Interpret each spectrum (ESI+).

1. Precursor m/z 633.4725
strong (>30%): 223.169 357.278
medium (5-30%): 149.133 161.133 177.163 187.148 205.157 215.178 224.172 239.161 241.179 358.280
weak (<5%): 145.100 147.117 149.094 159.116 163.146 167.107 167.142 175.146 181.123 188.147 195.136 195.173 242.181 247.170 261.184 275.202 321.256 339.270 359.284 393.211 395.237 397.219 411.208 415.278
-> Ion C38H65O7+, likely [M+H]+ of C38H64O7; structure open. Confidence 0.90. RT 1.7 min.
Peaks: m/z 177.163 C13H21+; m/z 187.148 C14H19+; m/z 195.173 C13H23O+; m/z 215.178 C16H23+; m/z 223.169 C14H23O2+; m/z 241.179 C14H25O3+; m/z 357.278 C24H37O2+

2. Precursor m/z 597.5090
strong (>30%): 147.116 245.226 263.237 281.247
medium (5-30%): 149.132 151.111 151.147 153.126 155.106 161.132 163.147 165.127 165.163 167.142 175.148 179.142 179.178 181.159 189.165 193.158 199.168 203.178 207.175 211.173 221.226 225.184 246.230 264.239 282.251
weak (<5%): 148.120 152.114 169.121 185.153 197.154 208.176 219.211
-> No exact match. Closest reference: *OC(CC=CCCCCCCCC(=O)O)CCCCCC with * = one 18:1 acyl chain ([M+H]+ 563.5034), shifted by +34.0055 (+H2O2). So [M+H]+ of C36H68O6. Likely change: two hydroxyls across a double bond. The link is tentative. RT 2.8 min.
Peaks: m/z 147.116 C11H15+; m/z 151.111 C10H15O+; m/z 151.147 C11H19+; m/z 153.126 C10H17O+; m/z 155.106 C9H15O2+; m/z 165.127 C11H17O+; m/z 165.163 C12H21+; m/z 167.142 C11H19O+; m/z 169.121 C10H17O2+; m/z 175.148 C13H19+; m/z 179.142 C12H19O+; m/z 181.159 C12H21O+; m/z 185.153 C11H21O2+; m/z 193.158 C13H21O+; m/z 197.154 C12H21O2+; m/z 199.168 C12H23O2+; m/z 203.178 C15H23+; m/z 219.211 C16H27+; m/z 221.226 C16H29+; m/z 225.184 C14H25O2+; m/z 245.226 C18H29+; m/z 263.237 C18H31O+

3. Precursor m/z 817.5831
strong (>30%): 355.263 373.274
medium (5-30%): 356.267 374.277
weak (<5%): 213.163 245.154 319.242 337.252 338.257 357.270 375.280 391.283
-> The ion is C48H81O10+. Confidence 1.00. RT 0.8 min.
Ranked candidates for C24H40O5 [2M+H]+: cholic acid, CC(CCC(=O)O)C1CCC2C3C(O)CC4CC(O)CCC4(C)C3CC(O)C12C: 0.30; none of these: 0.70
Peaks: m/z 337.252 C24H33O+; m/z 355.263 C24H35O2+; m/z 373.274 C24H37O3+

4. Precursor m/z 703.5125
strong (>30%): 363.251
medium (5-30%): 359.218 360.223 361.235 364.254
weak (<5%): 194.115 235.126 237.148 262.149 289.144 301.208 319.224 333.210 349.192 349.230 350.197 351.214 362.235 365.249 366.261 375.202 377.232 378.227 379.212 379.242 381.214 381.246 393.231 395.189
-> The ion is C40H72NaO8+. Confidence 0.94. RT 2.3 min.
Peaks: m/z 359.218 C20H32NaO4+; m/z 377.232 C22H33O5+

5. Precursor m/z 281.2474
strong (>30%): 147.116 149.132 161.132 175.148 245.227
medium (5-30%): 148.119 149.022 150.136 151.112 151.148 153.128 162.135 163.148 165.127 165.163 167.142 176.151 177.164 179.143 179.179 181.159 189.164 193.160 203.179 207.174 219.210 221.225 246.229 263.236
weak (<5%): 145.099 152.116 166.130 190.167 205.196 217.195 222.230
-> The ion is C18H33O2+. Confidence 1.00. Co-elutes with scan 2, which gives this ion as a fragment: possibly formed in the source. RT 2.8 min.
Peaks: m/z 147.116 C11H15+; m/z 151.112 C10H15O+; m/z 151.148 C11H19+; m/z 153.128 C10H17O+; m/z 165.127 C11H17O+; m/z 165.163 C12H21+; m/z 167.142 C11H19O+; m/z 177.164 C13H21+; m/z 179.143 C12H19O+; m/z 179.179 C13H23+; m/z 181.159 C12H21O+; m/z 203.179 C15H23+ (loss of C3H10O2); m/z 205.196 C15H25+ (loss of C3H8O2); m/z 207.174 C14H23O+ (loss of C4H10O); m/z 219.210 C16H27+ (loss of C2H6O2); m/z 245.227 C18H29+ (loss of 2 H2O); m/z 263.236 C18H31O+ (loss of H2O)

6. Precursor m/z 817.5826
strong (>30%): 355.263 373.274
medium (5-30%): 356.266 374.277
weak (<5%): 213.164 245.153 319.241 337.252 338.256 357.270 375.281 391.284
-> The ion is C48H81O10+. Class: Steroids and steroid derivatives. Confidence 1.00. RT 0.4 min.
Peaks: m/z 355.263 C24H35O2+; m/z 373.274 C24H37O3+

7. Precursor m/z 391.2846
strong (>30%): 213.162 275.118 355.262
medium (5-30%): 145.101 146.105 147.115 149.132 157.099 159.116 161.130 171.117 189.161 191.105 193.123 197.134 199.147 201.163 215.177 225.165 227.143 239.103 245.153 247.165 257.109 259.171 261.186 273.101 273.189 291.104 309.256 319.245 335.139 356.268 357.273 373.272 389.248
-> The ion is C24H39O4+. Confidence 1.00. RT 0.5 min.
Peaks: m/z 145.101 C11H13+; m/z 159.116 C12H15+; m/z 171.117 C13H15+; m/z 191.105 C12H15O2+; m/z 199.147 C15H19+; m/z 201.163 C15H21+; m/z 245.153 C16H21O2+; m/z 309.256 C23H33+ (loss of CH6O4); m/z 355.262 C24H35O2+ (loss of 2 H2O); m/z 373.272 C24H37O3+ (loss of H2O)

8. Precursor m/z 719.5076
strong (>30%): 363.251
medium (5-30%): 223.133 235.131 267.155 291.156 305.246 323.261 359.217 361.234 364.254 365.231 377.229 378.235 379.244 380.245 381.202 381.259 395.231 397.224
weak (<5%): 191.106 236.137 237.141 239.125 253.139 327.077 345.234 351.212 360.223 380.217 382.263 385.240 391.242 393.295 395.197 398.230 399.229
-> No confident match or formula. RT 2.5 min.

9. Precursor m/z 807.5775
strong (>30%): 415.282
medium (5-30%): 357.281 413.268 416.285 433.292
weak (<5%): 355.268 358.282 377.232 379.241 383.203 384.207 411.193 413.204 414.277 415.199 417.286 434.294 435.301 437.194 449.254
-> The ion is C48H80NaO8+. Confidence 0.97. RT 1.4 min.
Peaks: m/z 413.268 C26H37O4+; m/z 433.292 C24H42NaO5+

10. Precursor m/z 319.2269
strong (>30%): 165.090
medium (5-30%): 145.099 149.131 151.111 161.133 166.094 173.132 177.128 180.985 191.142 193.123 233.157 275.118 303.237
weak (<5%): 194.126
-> The ion is C20H31O3+. Confidence 0.99. RT 3.2 min.
Peaks: m/z 151.111 C10H15O+; m/z 165.090 C10H13O2+; m/z 173.132 C13H17+; m/z 177.128 C12H17O+; m/z 191.142 C13H19O+

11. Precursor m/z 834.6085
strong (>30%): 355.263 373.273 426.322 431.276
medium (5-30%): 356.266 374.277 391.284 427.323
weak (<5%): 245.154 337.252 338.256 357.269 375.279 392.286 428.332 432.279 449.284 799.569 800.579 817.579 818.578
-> The ion is C48H84NO10+. Confidence 0.97. RT 0.4 min.
Peaks: m/z 355.263 C24H35O2+; m/z 373.273 C24H37O3+; m/z 391.284 C24H39O4+; m/z 426.322 C24H44NO5+

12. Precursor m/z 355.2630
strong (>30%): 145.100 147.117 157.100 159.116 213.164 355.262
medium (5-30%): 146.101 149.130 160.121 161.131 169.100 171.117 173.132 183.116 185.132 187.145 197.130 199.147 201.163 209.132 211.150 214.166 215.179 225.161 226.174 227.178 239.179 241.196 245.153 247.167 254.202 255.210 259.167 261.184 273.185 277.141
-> The ion is C24H35O2+. Confidence 1.00. RT 0.4 min.
Ranked candidates for C24H38O4 [M+H-2H2O]+: Apocholic acid, CC(CCC(=O)O)C1CCC2=C3CCC4CC(O)CCC4(C)C3CC(O)C21C: 0.30; CC(CCC(=O)O)C1CCC2C3C(O)CC4CCC=CC4(C)C3CC(O)C12C: 0.09; 3alpha,7beta-Dihydroxy-5beta-chol-22-en-24-oic Acid, CC(C=CC(=O)O)C1CCC2C3C(O)CC4CC(O)CCC4(C)C3CCC12C: 0.04; none of these: 0.57
Peaks: m/z 145.100 C11H13+; m/z 147.117 C11H15+; m/z 157.100 C12H13+; m/z 159.116 C12H15+; m/z 169.100 C13H13+; m/z 171.117 C13H15+; m/z 173.132 C13H17+; m/z 183.116 C14H15+; m/z 185.132 C14H17+; m/z 199.147 C15H19+; m/z 201.163 C15H21+; m/z 209.132 C16H17+; m/z 213.164 C16H21+; m/z 215.179 C16H23+; m/z 227.178 C17H23+; m/z 239.179 C18H23+; m/z 245.153 C16H21O2+; m/z 254.202 C19H26+•; m/z 255.210 C19H27+; m/z 261.184 C17H25O2+ (loss of C7H10); m/z 273.185 C18H25O2+ (loss of C6H10); m/z 355.262 C24H35O2+ (precursor)

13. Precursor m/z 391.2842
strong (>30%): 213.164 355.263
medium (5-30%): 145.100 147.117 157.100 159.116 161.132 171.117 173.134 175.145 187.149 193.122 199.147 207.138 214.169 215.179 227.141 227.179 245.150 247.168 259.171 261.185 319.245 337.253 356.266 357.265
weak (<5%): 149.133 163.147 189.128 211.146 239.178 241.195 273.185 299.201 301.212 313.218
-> The ion is C24H39O4+. Confidence 1.00. RT 1.0 min.
Peaks: m/z 145.100 C11H13+; m/z 147.117 C11H15+; m/z 157.100 C12H13+; m/z 159.116 C12H15+; m/z 171.117 C13H15+; m/z 193.122 C12H17O2+; m/z 207.138 C13H19O2+; m/z 213.164 C16H21+; m/z 215.179 C16H23+; m/z 227.179 C17H23+; m/z 247.168 C16H23O2+; m/z 261.185 C17H25O2+; m/z 273.185 C18H25O2+; m/z 337.253 C24H33O+ (loss of 3 H2O); m/z 355.263 C24H35O2+ (loss of 2 H2O)

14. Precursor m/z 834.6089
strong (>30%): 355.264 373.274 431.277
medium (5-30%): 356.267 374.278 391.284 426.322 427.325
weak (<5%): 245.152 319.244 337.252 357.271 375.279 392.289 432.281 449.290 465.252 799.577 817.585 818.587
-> The ion is C48H84NO10+. Confidence 0.97. RT 1.0 min.
Peaks: m/z 355.264 C24H35O2+; m/z 373.274 C24H37O3+; m/z 391.284 C24H39O4+; m/z 426.322 C24H44NO5+; m/z 431.277 C26H39O5+; m/z 449.290 C26H41O6+

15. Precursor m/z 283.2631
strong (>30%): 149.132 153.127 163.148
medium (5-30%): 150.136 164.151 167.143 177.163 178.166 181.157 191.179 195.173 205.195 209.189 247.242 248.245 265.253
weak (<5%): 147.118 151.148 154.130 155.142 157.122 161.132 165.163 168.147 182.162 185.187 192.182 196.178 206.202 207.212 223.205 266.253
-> Ion C18H35O2+, likely [M+H]+ of C18H34O2; structure open. Confidence 0.99. RT 3.2 min.
Peaks: m/z 151.148 C11H19+; m/z 153.127 C10H17O+; m/z 165.163 C12H21+; m/z 167.143 C11H19O+; m/z 195.173 C13H23O+ (loss of C5H12O); m/z 205.195 C15H25+ (loss of C3H10O2); m/z 209.189 C14H25O+ (loss of C4H10O); m/z 247.242 C18H31+ (loss of 2 H2O); m/z 265.253 C18H33O+ (loss of H2O)

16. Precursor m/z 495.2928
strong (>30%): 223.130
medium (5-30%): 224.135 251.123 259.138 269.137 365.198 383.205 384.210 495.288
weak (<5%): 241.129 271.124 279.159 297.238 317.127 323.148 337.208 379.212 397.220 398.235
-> Unassigned. RT 2.5 min.

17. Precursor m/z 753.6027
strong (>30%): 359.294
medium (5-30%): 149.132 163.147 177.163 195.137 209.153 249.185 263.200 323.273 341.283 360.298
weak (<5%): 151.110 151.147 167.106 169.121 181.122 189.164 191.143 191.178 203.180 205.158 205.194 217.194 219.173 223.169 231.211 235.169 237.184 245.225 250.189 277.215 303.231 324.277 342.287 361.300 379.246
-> The ion is C48H81O6+. Confidence 1.00. RT 3.1 min.
Peaks: m/z 177.163 C13H21+; m/z 181.122 C11H17O2+; m/z 195.137 C12H19O2+; m/z 209.153 C13H21O2+; m/z 223.169 C14H23O2+; m/z 245.225 C18H29+; m/z 249.185 C16H25O2+; m/z 263.200 C17H27O2+; m/z 277.215 C18H29O2+; m/z 323.273 C24H35+; m/z 341.283 C24H37O+; m/z 359.294 C24H39O2+

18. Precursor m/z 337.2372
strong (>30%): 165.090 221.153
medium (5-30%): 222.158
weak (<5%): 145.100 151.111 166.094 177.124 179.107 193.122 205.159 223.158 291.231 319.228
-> Ion C20H33O4+, likely [M+H]+ of C20H32O4; structure open. Confidence 0.95. RT 3.1 min.
Peaks: m/z 165.090 C10H13O2+; m/z 221.153 C14H21O2+

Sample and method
Instrument: maXis
Sample: method: LC-MS/MS, maXis Q-ToF, positive mode; material: synthetic acyl ester mixture with fatty acid C20:2; run type: standard
Dataset: Synthetic mixtures of acyl esters
Keywords: acyl esters, lipid
MassIVE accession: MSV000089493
